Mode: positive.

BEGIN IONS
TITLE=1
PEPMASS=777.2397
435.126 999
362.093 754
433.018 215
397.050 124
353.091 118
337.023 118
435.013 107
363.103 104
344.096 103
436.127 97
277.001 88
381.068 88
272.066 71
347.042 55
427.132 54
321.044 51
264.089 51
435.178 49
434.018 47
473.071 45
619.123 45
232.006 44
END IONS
Not annotated. RT 0.6 min.

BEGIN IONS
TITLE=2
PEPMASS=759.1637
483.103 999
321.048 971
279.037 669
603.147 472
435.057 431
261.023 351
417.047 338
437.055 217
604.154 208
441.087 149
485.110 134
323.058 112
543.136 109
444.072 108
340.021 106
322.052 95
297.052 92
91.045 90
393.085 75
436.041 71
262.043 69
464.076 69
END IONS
Not annotated. RT 0.7 min.

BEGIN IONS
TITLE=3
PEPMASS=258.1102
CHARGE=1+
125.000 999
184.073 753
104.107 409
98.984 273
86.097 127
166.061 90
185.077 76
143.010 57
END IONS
[M+H]+, C8H20NO6P, C[N+](C)(C)CCOP(=O)([O-])OCC(O)CO, Glycero-3-phosphocholine [level 2]. Class: Glycerophospholipids. RT 0.3 min.
Assigned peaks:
184.073 C5H15NO4P+ phosphocholine head group
125.000 C2H6O4P+
104.107 C5H14NO+ choline
98.984 H4O4P+
86.097 C5H12N+

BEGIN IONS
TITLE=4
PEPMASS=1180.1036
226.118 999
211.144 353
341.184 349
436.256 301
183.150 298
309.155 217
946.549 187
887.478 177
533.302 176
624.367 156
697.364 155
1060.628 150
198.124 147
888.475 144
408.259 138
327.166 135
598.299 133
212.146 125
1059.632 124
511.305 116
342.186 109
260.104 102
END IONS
No annotation. RT 5.1 min.

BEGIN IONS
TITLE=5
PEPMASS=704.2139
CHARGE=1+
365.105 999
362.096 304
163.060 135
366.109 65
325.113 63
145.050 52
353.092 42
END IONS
Formula only (level 4): ion C21H43N3O21P+; adduct uncertain. RT 0.4 min.
Assigned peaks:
362.096 C9H21N3O10P+
325.113 C12H21O10+
163.060 C6H11O5+
145.050 C6H9O4+

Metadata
Sample origin: Homo sapiens
MS platform: maXis
Study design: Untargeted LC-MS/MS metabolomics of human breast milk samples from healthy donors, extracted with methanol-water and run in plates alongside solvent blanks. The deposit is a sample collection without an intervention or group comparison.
Clinical group: healthy
Method: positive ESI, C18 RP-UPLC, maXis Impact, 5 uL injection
Extract: methanol-water (4:1)
Material: breast milk
